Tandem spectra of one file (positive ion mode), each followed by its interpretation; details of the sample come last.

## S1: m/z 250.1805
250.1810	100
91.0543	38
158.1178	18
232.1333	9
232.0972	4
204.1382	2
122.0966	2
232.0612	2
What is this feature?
Ion formula C15H24NO2+; adduct and structure open. Observed at 217 s.
Fragment ions: m/z 91.0543 C7H7+ loss of C8H17NO2; m/z 122.0966 C8H12N+ loss of C7H12O2; m/z 158.1178 C8H16NO2+ loss of C7H8; m/z 204.1382 C13H18NO+ loss of C2H6O; m/z 250.1810 precursor
Candidates for C15H23NO2 [M+H]+, with the chance of each: 8-(benzylamino)octanoic acid, O=C(O)CCCCCCCNCc1ccccc1, p=27%; 6-(1-phenylpropan-2-ylamino)hexanoic acid, CC(Cc1ccccc1)NCCCCCC(=O)O, p=10%; something else, p=63%

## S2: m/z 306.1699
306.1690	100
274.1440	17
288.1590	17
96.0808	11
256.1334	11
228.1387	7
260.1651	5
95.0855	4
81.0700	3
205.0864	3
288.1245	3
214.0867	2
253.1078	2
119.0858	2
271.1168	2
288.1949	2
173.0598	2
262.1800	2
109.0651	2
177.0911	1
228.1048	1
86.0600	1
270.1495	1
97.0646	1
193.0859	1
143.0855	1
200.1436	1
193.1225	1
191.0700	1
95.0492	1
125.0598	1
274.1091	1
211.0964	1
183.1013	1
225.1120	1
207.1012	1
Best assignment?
Likely formula C17H23NO4 ([M+H]+, ion C17H24NO4+). Observed at 219 s.
Fragment ions: m/z 81.0700 C6H9+; m/z 86.0600 C4H8NO+; m/z 95.0492 C6H7O+; m/z 95.0855 C7H11+; m/z 96.0808 C6H10N+; m/z 97.0646 C6H9O+; m/z 109.0651 C7H9O+ loss of C10H15NO3; m/z 119.0858 C9H11+ loss of C8H13NO4; m/z 125.0598 C7H9O2+ loss of C10H15NO2; m/z 143.0855 C11H11+ loss of C6H13NO4; m/z 173.0598 C11H9O2+ loss of C6H15NO2; m/z 177.0911 C11H13O2+ loss of C6H11NO2; m/z 183.1013 C10H15O3+ loss of C7H9NO; m/z 191.0700 C11H11O3+ loss of C6H13NO; m/z 193.0859 C11H13O3+ loss of C6H11NO; m/z 193.1225 C12H17O2+ loss of C5H7NO2; m/z 200.1436 C14H18N+ loss of C3H6O4; m/z 205.0864 C12H13O3+ loss of C5H11NO; m/z 207.1012 C12H15O3+ loss of C5H9NO; m/z 211.0964 C11H15O4+ loss of C6H9N; m/z 225.1120 C12H17O4+ loss of C5H7N; m/z 228.1387 C15H18NO+ loss of C2H6O3; m/z 256.1334 C16H18NO2+ loss of CH6O2; m/z 260.1651 C16H22NO2+ loss of CH2O2; m/z 262.1800 C16H24NO2+ loss of CO2; m/z 270.1495 C17H20NO2+ loss of 2 H2O; m/z 274.1440 C16H20NO3+ loss of CH4O; m/z 288.1590 C17H22NO3+ loss of H2O; m/z 306.1690 precursor

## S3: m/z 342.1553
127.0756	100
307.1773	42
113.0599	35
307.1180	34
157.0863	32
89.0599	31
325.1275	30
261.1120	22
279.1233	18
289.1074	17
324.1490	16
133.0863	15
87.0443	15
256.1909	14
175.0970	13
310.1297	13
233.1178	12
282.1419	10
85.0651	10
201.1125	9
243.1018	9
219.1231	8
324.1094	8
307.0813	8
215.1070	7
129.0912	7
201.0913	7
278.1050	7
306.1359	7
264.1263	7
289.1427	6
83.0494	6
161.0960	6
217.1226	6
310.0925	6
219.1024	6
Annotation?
Likely formula C16H20O7 ([M+NH4]+, ion C16H24NO7+). Observed at 239 s.
Fragment ions: m/z 83.0494 C5H7O+; m/z 85.0651 C5H9O+; m/z 87.0443 C4H7O2+; m/z 89.0599 C4H9O2+; m/z 113.0599 C6H9O2+; m/z 127.0756 C7H11O2+; m/z 129.0912 C7H13O2+; m/z 133.0863 C6H13O3+; m/z 157.0863 C8H13O3+ loss of C8H11NO4; m/z 161.0960 C11H13O+ loss of C5H11NO6; m/z 175.0970 C8H15O4+ loss of C8H9NO3; m/z 201.0913 C13H13O2+ loss of C3H11NO5; m/z 201.1125 C10H17O4+ loss of C6H7NO3; m/z 215.1070 C14H15O2+ loss of C2H9NO5; m/z 217.1226 C14H17O2+ loss of C2H7NO5; m/z 219.1024 C13H15O3+ loss of C3H9NO4; m/z 219.1231 C10H19O5+ loss of C6H5NO2; m/z 233.1178 C14H17O3+ loss of C2H7NO4; m/z 243.1018 C15H15O3+ loss of CH9NO4; m/z 261.1120 C15H17O4+ loss of CH7NO3; m/z 279.1233 C15H19O5+ loss of CH5NO2; m/z 289.1074 C16H17O5+ loss of 2 H2O + NH3; m/z 307.1180 C16H19O6+ loss of H2O + NH3; m/z 310.1297 C15H20NO6+ loss of CH4O; m/z 325.1275 C16H21O7+ loss of NH3

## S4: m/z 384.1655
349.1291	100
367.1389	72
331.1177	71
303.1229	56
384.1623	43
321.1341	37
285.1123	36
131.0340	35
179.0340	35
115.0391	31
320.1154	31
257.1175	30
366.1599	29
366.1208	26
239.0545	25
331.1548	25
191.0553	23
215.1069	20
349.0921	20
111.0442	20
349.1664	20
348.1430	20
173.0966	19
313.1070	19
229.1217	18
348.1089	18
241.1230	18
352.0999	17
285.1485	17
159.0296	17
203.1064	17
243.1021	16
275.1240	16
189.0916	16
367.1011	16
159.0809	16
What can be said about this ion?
Likely formula C18H22O8 ([M+NH4]+, ion C18H26NO8+). Observed at 228 s.
Fragment ions: m/z 111.0442 C6H7O2+; m/z 115.0391 C5H7O3+; m/z 131.0340 C5H7O4+; m/z 159.0296 C6H7O5+; m/z 159.0809 C11H11O+; m/z 173.0966 C12H13O+; m/z 179.0340 C9H7O4+; m/z 189.0916 C12H13O2+ loss of C6H13NO6; m/z 191.0553 C7H11O6+ loss of C11H15NO2; m/z 203.1064 C13H15O2+ loss of C5H11NO6; m/z 215.1069 C14H15O2+ loss of C4H11NO6; m/z 229.1217 C15H17O2+ loss of C3H9NO6; m/z 239.0545 C11H11O6+ loss of C7H15NO2; m/z 241.1230 C16H17O2+ loss of C2H9NO6; m/z 243.1021 C15H15O3+ loss of C3H11NO5; m/z 257.1175 C16H17O3+ loss of C2H9NO5; m/z 285.1123 C17H17O4+ loss of CH9NO4; m/z 303.1229 C17H19O5+ loss of CH7NO3; m/z 313.1070 C18H17O5+ loss of H9NO3; m/z 321.1341 C17H21O6+ loss of CH5NO2; m/z 331.1177 C18H19O6+ loss of 2 H2O + NH3; m/z 349.1291 C18H21O7+ loss of H2O + NH3; m/z 367.1389 C18H23O8+ loss of NH3; m/z 384.1623 precursor

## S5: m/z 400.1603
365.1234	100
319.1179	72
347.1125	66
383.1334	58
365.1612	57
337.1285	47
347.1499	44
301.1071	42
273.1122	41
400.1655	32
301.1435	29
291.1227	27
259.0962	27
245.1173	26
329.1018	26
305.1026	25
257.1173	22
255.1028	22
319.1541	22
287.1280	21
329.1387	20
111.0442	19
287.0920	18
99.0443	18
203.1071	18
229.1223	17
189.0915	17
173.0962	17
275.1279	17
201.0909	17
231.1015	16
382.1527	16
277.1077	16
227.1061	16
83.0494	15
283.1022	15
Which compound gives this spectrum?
Likely formula C18H22O9 ([M+NH4]+, ion C18H26NO9+). Observed at 224 s.
Fragment ions: m/z 83.0494 C5H7O+; m/z 99.0443 C5H7O2+; m/z 111.0442 C6H7O2+; m/z 173.0962 C12H13O+; m/z 189.0915 C12H13O2+; m/z 201.0909 C13H13O2+ loss of C5H13NO7; m/z 203.1071 C13H15O2+ loss of C5H11NO7; m/z 227.1061 C15H15O2+ loss of C3H11NO7; m/z 229.1223 C15H17O2+ loss of C3H9NO7; m/z 231.1015 C14H15O3+ loss of C4H11NO6; m/z 245.1173 C15H17O3+ loss of C3H9NO6; m/z 255.1028 C16H15O3+ loss of C2H11NO6; m/z 257.1173 C16H17O3+ loss of C2H9NO6; m/z 259.0962 C15H15O4+ loss of C3H11NO5; m/z 273.1122 C16H17O4+ loss of C2H9NO5; m/z 275.1279 C16H19O4+ loss of C2H7NO5; m/z 277.1077 C15H17O5+ loss of C3H9NO4; m/z 283.1022 C10H19O9+ loss of C8H7N; m/z 287.0920 C16H15O5+ loss of C2H11NO4; m/z 287.1280 C17H19O4+ loss of CH7NO5; m/z 291.1227 C16H19O5+ loss of C2H7NO4; m/z 301.1071 C17H17O5+ loss of CH9NO4; m/z 305.1026 C16H17O6+ loss of C2H9NO3; m/z 319.1179 C17H19O6+ loss of CH7NO3; m/z 329.1018 C18H17O6+ loss of H9NO3; m/z 337.1285 C17H21O7+ loss of CH5NO2; m/z 347.1125 C18H19O7+ loss of 2 H2O + NH3; m/z 365.1234 C18H21O8+ loss of H2O + NH3; m/z 383.1334 C18H23O9+ loss of NH3

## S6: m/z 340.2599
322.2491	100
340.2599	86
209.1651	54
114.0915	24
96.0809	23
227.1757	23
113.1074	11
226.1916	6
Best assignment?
Ion formula C18H34N3O3+; adduct and structure open. Observed at 223 s.
Fragment ions: m/z 96.0809 C6H10N+; m/z 113.1074 C6H13N2+; m/z 114.0915 C6H12NO+; m/z 209.1651 C12H21N2O+ loss of C6H13NO2; m/z 226.1916 C12H24N3O+ loss of C6H10O2; m/z 227.1757 C12H23N2O2+ loss of C6H11NO; m/z 322.2491 C18H32N3O2+ loss of H2O; m/z 340.2599 precursor

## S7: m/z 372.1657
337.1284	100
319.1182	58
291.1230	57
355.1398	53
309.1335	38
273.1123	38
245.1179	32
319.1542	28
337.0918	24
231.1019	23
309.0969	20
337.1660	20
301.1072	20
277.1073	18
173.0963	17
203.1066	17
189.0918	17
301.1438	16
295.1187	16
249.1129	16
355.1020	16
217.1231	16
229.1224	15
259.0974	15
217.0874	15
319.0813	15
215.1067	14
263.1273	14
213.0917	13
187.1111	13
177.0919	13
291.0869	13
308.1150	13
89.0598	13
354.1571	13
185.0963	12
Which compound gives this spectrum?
Ion formula C17H26NO8+; adduct and structure open. Observed at 236 s.
Fragment ions: m/z 89.0598 C4H9O2+; m/z 173.0963 C12H13O+ loss of C5H13NO7; m/z 177.0919 C11H13O2+ loss of C6H13NO6; m/z 185.0963 C13H13O+ loss of C4H13NO7; m/z 187.1111 C13H15O+ loss of C4H11NO7; m/z 189.0918 C12H13O2+ loss of C5H13NO6; m/z 203.1066 C13H15O2+ loss of C4H11NO6; m/z 213.0917 C14H13O2+ loss of C3H13NO6; m/z 215.1067 C14H15O2+ loss of C3H11NO6; m/z 217.1231 C14H17O2+ loss of C3H9NO6; m/z 229.1224 C15H17O2+ loss of C2H9NO6; m/z 231.1019 C14H15O3+ loss of C3H11NO5; m/z 245.1179 C15H17O3+ loss of C2H9NO5; m/z 249.1129 C14H17O4+ loss of C3H9NO4; m/z 259.0974 C15H15O4+ loss of C2H11NO4; m/z 263.1273 C15H19O4+ loss of C2H7NO4; m/z 273.1123 C16H17O4+ loss of CH9NO4; m/z 277.1073 C15H17O5+ loss of C2H9NO3; m/z 291.0869 C15H15O6+ loss of C2H11NO2; m/z 291.1230 C16H19O5+ loss of CH7NO3; m/z 295.1187 C15H19O6+ loss of C2H7NO2; m/z 301.1072 C17H17O5+ loss of H9NO3; m/z 309.0969 C15H17O7+ loss of C2H9NO; m/z 309.1335 C16H21O6+ loss of CH5NO2; m/z 319.1182 C17H19O6+ loss of 2 H2O + NH3; m/z 337.1284 C17H21O7+ loss of H2O + NH3; m/z 355.1398 C17H23O8+ loss of NH3

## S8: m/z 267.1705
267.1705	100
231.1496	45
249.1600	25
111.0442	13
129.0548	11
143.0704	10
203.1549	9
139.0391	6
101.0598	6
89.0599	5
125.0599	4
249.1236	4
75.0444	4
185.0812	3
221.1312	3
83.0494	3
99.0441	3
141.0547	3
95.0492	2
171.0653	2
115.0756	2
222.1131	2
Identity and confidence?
Ion formula C14H23N2O3+; adduct and structure open. Observed at 217 s.
Fragment ions: m/z 75.0444 C3H7O2+ loss of C11H16N2O; m/z 83.0494 C5H7O+ loss of C9H16N2O2; m/z 95.0492 C6H7O+ loss of C8H16N2O2; m/z 99.0441 C5H7O2+ loss of C9H16N2O; m/z 101.0598 C5H9O2+ loss of C9H14N2O; m/z 111.0442 C6H7O2+ loss of C8H16N2O; m/z 115.0756 C6H11O2+ loss of C8H12N2O; m/z 125.0599 C7H9O2+ loss of C7H14N2O; m/z 129.0548 C6H9O3+ loss of C8H14N2; m/z 139.0391 C7H7O3+ loss of C7H16N2; m/z 141.0547 C7H9O3+ loss of C7H14N2; m/z 143.0704 C7H11O3+ loss of C7H12N2; m/z 203.1549 C13H19N2+ loss of CH2O2 + H2O; m/z 222.1131 C12H16NO3+ loss of C2H7N; m/z 231.1496 C14H19N2O+ loss of 2 H2O; m/z 249.1600 C14H21N2O2+ loss of H2O; m/z 267.1705 precursor

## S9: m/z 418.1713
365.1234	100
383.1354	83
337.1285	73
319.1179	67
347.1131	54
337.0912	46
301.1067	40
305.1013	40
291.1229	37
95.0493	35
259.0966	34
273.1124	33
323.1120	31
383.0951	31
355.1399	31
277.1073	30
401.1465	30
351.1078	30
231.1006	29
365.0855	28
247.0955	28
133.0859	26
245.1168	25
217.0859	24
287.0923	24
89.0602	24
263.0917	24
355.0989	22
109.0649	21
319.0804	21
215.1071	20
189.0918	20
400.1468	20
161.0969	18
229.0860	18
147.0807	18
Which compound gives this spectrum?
Likely formula C18H24O10 ([M+NH4]+, ion C18H28NO10+). Observed at 214 s.
Fragment ions: m/z 89.0602 C4H9O2+; m/z 95.0493 C6H7O+; m/z 109.0649 C7H9O+; m/z 133.0859 C6H13O3+; m/z 147.0807 C10H11O+; m/z 161.0969 C11H13O+; m/z 189.0918 C12H13O2+; m/z 215.1071 C14H15O2+; m/z 217.0859 C13H13O3+; m/z 229.0860 C14H13O3+ loss of C4H15NO7; m/z 245.1168 C15H17O3+ loss of C3H11NO7; m/z 259.0966 C15H15O4+ loss of C3H13NO6; m/z 273.1124 C16H17O4+ loss of C2H11NO6; m/z 277.1073 C15H17O5+ loss of C3H11NO5; m/z 287.0923 C16H15O5+ loss of C2H13NO5; m/z 291.1229 C16H19O5+ loss of C2H9NO5; m/z 301.1067 C17H17O5+ loss of CH11NO5; m/z 305.1013 C16H17O6+ loss of C2H11NO4; m/z 319.1179 C17H19O6+ loss of CH9NO4; m/z 323.1120 C16H19O7+ loss of C2H9NO3; m/z 337.0912 C16H17O8+ loss of C2H11NO2; m/z 337.1285 C17H21O7+ loss of CH7NO3; m/z 347.1131 C18H19O7+ loss of H9NO3; m/z 351.1078 C17H19O8+ loss of CH9NO2; m/z 355.1399 C17H23O8+ loss of CH5NO2; m/z 365.1234 C18H21O8+ loss of 2 H2O + NH3; m/z 383.1354 C18H23O9+ loss of H2O + NH3

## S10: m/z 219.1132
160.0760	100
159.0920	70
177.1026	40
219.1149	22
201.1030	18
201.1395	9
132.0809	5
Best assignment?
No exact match. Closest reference: C5:0 Serotonin, CCCCC(=O)NCCc1c[nH]c2ccc(O)cc12 ([M+H]+ 261.1598), shifted by -42.0470 (-C3H6). Likely C12H14N2O2, observed as [M+H]+. The formula is firmer than the structure. Observed at 235 s.
Fragment ions: m/z 132.0809 C9H10N+ loss of C3H5NO2; m/z 159.0920 C10H11N2+ loss of C2H4O2; m/z 160.0760 C10H10NO+ loss of C2H5NO; m/z 177.1026 C10H13N2O+ loss of C2H2O; m/z 201.1030 C12H13N2O+ loss of H2O; m/z 219.1149 precursor

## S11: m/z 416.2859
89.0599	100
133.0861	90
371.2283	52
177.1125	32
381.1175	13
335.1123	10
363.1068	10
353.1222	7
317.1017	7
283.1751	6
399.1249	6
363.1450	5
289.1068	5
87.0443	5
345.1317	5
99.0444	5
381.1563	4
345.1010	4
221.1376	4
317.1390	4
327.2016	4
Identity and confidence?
Likely formula C18H38O9 ([M+NH4]+, ion C18H42NO9+). Observed at 214 s.
Fragment ions: m/z 87.0443 C4H7O2+; m/z 89.0599 C4H9O2+; m/z 99.0444 C5H7O2+; m/z 133.0861 C6H13O3+; m/z 177.1125 C8H17O4+; m/z 283.1751 C12H27O7+ loss of C6H15NO2; m/z 327.2016 C14H31O8+ loss of C4H11NO; m/z 371.2283 C16H35O9+ loss of C2H7N

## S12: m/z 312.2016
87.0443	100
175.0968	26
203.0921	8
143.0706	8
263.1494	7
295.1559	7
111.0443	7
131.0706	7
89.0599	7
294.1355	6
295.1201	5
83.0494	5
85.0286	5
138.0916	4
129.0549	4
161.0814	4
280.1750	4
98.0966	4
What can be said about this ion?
Likely formula C13H26O7 ([M+NH4]+, ion C13H30NO7+). Observed at 239 s.
Fragment ions: m/z 83.0494 C5H7O+; m/z 85.0286 C4H5O2+; m/z 87.0443 C4H7O2+; m/z 89.0599 C4H9O2+; m/z 111.0443 C6H7O2+; m/z 129.0549 C6H9O3+ loss of C7H21NO4; m/z 131.0706 C6H11O3+ loss of C7H19NO4; m/z 143.0706 C7H11O3+ loss of C6H19NO4; m/z 161.0814 C7H13O4+ loss of C6H17NO3; m/z 263.1494 C12H23O6+ loss of CH7NO; m/z 280.1750 C12H26NO6+ loss of CH4O

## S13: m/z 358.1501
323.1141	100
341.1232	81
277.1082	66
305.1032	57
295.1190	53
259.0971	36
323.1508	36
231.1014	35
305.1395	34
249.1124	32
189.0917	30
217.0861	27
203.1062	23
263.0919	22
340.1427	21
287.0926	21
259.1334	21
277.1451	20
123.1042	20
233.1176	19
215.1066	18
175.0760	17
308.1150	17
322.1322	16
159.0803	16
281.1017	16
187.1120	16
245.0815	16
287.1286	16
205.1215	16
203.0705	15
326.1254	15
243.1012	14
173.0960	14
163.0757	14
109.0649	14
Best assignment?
Ion formula C16H24NO8+; adduct and structure open. Observed at 219 s.
Fragment ions: m/z 109.0649 C7H9O+; m/z 159.0803 C11H11O+ loss of C5H13NO7; m/z 163.0757 C10H11O2+ loss of C6H13NO6; m/z 173.0960 C12H13O+ loss of C4H11NO7; m/z 175.0760 C11H11O2+ loss of C5H13NO6; m/z 187.1120 C13H15O+ loss of C3H9NO7; m/z 189.0917 C12H13O2+ loss of C4H11NO6; m/z 203.1062 C13H15O2+ loss of C3H9NO6; m/z 215.1066 C14H15O2+ loss of C2H9NO6; m/z 217.0861 C13H13O3+ loss of C3H11NO5; m/z 231.1014 C14H15O3+ loss of C2H9NO5; m/z 233.1176 C14H17O3+ loss of C2H7NO5; m/z 243.1012 C15H15O3+ loss of CH9NO5; m/z 245.0815 C14H13O4+ loss of C2H11NO4; m/z 249.1124 C14H17O4+ loss of C2H7NO4; m/z 259.0971 C15H15O4+ loss of CH9NO4; m/z 263.0919 C14H15O5+ loss of C2H9NO3; m/z 277.1082 C15H17O5+ loss of CH7NO3; m/z 281.1017 C14H17O6+ loss of C2H7NO2; m/z 287.0926 C16H15O5+ loss of H9NO3; m/z 295.1190 C15H19O6+ loss of CH5NO2; m/z 305.1032 C16H17O6+ loss of 2 H2O + NH3; m/z 323.1141 C16H19O7+ loss of H2O + NH3; m/z 341.1232 C16H21O8+ loss of NH3

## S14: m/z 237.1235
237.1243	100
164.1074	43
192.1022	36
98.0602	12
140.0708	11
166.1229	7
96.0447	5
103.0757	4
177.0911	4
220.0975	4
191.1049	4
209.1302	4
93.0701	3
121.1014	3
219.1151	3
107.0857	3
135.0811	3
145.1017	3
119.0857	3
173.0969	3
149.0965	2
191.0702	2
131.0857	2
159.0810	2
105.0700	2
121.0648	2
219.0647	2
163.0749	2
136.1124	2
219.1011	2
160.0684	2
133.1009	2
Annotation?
Ion formula C12H17N2O3+; adduct and structure open. Observed at 240 s.
Fragment ions: m/z 93.0701 C7H9+ loss of C5H8N2O3; m/z 96.0447 C5H6NO+ loss of C7H11NO2; m/z 98.0602 C5H8NO+ loss of C7H9NO2; m/z 103.0757 C5H11O2+ loss of C7H6N2O; m/z 105.0700 C8H9+ loss of C4H8N2O3; m/z 107.0857 C8H11+ loss of C4H6N2O3; m/z 119.0857 C9H11+ loss of C3H6N2O3; m/z 121.0648 C8H9O+ loss of C4H8N2O2; m/z 121.1014 C9H13+ loss of C3H4N2O3; m/z 131.0857 C10H11+ loss of C2H6N2O3; m/z 133.1009 C10H13+ loss of C2H4N2O3; m/z 135.0811 C9H11O+ loss of C3H6N2O2; m/z 136.1124 C9H14N+ loss of C3H3NO3; m/z 140.0708 C7H10NO2+ loss of C5H7NO; m/z 145.1017 C11H13+ loss of CH4N2O3; m/z 149.0965 C10H13O+ loss of C2H4N2O2; m/z 159.0810 C11H11O+ loss of CH6N2O2; m/z 163.0749 C10H11O2+ loss of C2H6N2O; m/z 164.1074 C10H14NO+ loss of C2H3NO2; m/z 166.1229 C10H16NO+ loss of C2HNO2; m/z 177.0911 C11H13O2+ loss of CH4N2O; m/z 191.0702 C11H11O3+ loss of CH6N2; m/z 192.1022 C11H14NO2+ loss of CH3NO; m/z 220.0975 C12H14NO3+ loss of NH3; m/z 237.1243 precursor

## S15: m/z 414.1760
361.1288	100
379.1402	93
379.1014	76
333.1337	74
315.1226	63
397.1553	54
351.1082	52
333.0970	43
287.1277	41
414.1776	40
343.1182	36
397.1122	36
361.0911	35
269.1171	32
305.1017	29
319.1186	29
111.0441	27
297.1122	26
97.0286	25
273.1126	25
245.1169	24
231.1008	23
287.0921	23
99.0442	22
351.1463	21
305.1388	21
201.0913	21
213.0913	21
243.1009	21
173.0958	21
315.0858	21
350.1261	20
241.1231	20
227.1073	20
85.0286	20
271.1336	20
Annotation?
Likely formula C19H24O9 ([M+NH4]+, ion C19H28NO9+). Observed at 217 s.
Fragment ions: m/z 85.0286 C4H5O2+; m/z 97.0286 C5H5O2+; m/z 99.0442 C5H7O2+; m/z 111.0441 C6H7O2+; m/z 173.0958 C12H13O+; m/z 201.0913 C13H13O2+; m/z 213.0913 C14H13O2+; m/z 227.1073 C15H15O2+ loss of C4H13NO7; m/z 241.1231 C16H17O2+ loss of C3H11NO7; m/z 245.1169 C15H17O3+ loss of C4H11NO6; m/z 269.1171 C17H17O3+ loss of C2H11NO6; m/z 271.1336 C17H19O3+ loss of C2H9NO6; m/z 273.1126 C16H17O4+ loss of C3H11NO5; m/z 287.0921 C16H15O5+ loss of C3H13NO4; m/z 287.1277 C17H19O4+ loss of C2H9NO5; m/z 297.1122 C18H17O4+ loss of CH11NO5; m/z 305.1017 C16H17O6+ loss of C3H11NO3; m/z 305.1388 C17H21O5+ loss of C2H7NO4; m/z 315.0858 C17H15O6+ loss of C2H13NO3; m/z 315.1226 C18H19O5+ loss of CH9NO4; m/z 319.1186 C17H19O6+ loss of C2H9NO3; m/z 333.0970 C17H17O7+ loss of C2H11NO2; m/z 333.1337 C18H21O6+ loss of CH7NO3; m/z 343.1182 C19H19O6+ loss of H9NO3; m/z 351.1082 C17H19O8+ loss of C2H9NO; m/z 361.1288 C19H21O7+ loss of 2 H2O + NH3; m/z 379.1402 C19H23O8+ loss of H2O + NH3; m/z 414.1776 precursor

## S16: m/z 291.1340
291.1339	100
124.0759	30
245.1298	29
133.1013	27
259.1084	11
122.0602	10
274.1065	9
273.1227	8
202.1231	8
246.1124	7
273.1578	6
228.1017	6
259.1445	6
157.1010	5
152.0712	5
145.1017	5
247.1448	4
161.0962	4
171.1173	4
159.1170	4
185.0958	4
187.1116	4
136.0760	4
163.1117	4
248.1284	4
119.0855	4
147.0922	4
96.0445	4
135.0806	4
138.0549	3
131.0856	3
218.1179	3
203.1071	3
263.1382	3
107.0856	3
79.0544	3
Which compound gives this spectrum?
Ion formula C15H19N2O4+; adduct and structure open. Observed at 233 s.
Fragment ions: m/z 79.0544 C6H7+; m/z 96.0445 C5H6NO+ loss of C10H13NO3; m/z 107.0856 C8H11+ loss of C7H8N2O4; m/z 119.0855 C9H11+ loss of C6H8N2O4; m/z 122.0602 C7H8NO+ loss of C8H11NO3; m/z 124.0759 C7H10NO+ loss of C8H9NO3; m/z 131.0856 C10H11+ loss of C5H8N2O4; m/z 133.1013 C10H13+ loss of C5H6N2O4; m/z 135.0806 C9H11O+ loss of C6H8N2O3; m/z 136.0760 C8H10NO+ loss of C7H9NO3; m/z 138.0549 C7H8NO2+ loss of C8H11NO2; m/z 145.1017 C11H13+ loss of C4H6N2O4; m/z 147.0922 C9H11N2+ loss of C6H8O4; m/z 152.0712 C8H10NO2+ loss of C7H9NO2; m/z 157.1010 C12H13+ loss of C3H6N2O4; m/z 159.1170 C12H15+ loss of C3H4N2O4; m/z 161.0962 C11H13O+ loss of C4H6N2O3; m/z 163.1117 C11H15O+ loss of C4H4N2O3; m/z 171.1173 C13H15+ loss of C2H4N2O4; m/z 185.0958 C13H13O+ loss of C2H6N2O3; m/z 187.1116 C13H15O+ loss of C2H4N2O3; m/z 202.1231 C13H16NO+ loss of C2H3NO3; m/z 203.1071 C13H15O2+ loss of C2H4N2O2; m/z 218.1179 C13H16NO2+ loss of C2H3NO2; m/z 228.1017 C14H14NO2+ loss of CH5NO2; m/z 246.1124 C14H16NO3+ loss of CH3NO; m/z 247.1448 C14H19N2O2+ loss of CO2; m/z 248.1284 C14H18NO3+ loss of HNCO; m/z 259.1084 C14H15N2O3+ loss of CH4O; m/z 273.1227 C15H17N2O3+ loss of H2O; m/z 291.1339 precursor

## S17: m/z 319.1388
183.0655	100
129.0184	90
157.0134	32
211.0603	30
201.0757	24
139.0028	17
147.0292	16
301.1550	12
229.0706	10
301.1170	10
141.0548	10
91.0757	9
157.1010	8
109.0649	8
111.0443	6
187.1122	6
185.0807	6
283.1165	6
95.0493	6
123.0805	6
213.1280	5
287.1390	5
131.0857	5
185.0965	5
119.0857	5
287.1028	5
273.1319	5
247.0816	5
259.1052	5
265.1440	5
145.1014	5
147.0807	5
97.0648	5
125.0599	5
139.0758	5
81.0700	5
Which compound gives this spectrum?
Likely formula C14H22O8 ([M+H]+, ion C14H23O8+). Observed at 222 s.
Fragment ions: m/z 81.0700 C6H9+; m/z 91.0757 C4H11O2+; m/z 95.0493 C6H7O+; m/z 97.0648 C6H9O+; m/z 109.0649 C7H9O+; m/z 111.0443 C6H7O2+; m/z 119.0857 C9H11+; m/z 123.0805 C8H11O+ loss of C6H12O7; m/z 125.0599 C7H9O2+ loss of C7H14O6; m/z 129.0184 C5H5O4+ loss of C9H18O4; m/z 131.0857 C10H11+ loss of C4H12O8; m/z 139.0758 C8H11O2+ loss of C6H12O6; m/z 141.0548 C7H9O3+ loss of C7H14O5; m/z 145.1014 C11H13+ loss of C3H10O8; m/z 147.0292 C5H7O5+ loss of C9H16O3; m/z 147.0807 C10H11O+ loss of C4H12O7; m/z 157.0134 C6H5O5+ loss of C8H18O3; m/z 157.1010 C12H13+ loss of C2H10O8; m/z 183.0655 C9H11O4+ loss of C5H12O4; m/z 185.0807 C9H13O4+ loss of C5H10O4; m/z 185.0965 C13H13O+ loss of CH10O7; m/z 187.1122 C13H15O+ loss of CH8O7; m/z 201.0757 C9H13O5+ loss of C5H10O3; m/z 229.0706 C10H13O6+ loss of C4H10O2; m/z 247.0816 C10H15O7+ loss of C4H8O

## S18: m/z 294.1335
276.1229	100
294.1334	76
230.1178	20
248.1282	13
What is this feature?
Ion formula C15H20NO5+; adduct and structure open. Observed at 214 s.
Fragment ions: m/z 230.1178 C14H16NO2+ loss of CH2O2 + H2O; m/z 248.1282 C14H18NO3+ loss of CH2O2; m/z 276.1229 C15H18NO4+ loss of H2O; m/z 294.1334 precursor

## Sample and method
Organism listed for the study: Coral reef
Setting: coral reef, Mo'orea (mesocosm incubation)
Material: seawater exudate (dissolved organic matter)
Project: IIN - Coral Reef Metabolites Moorea
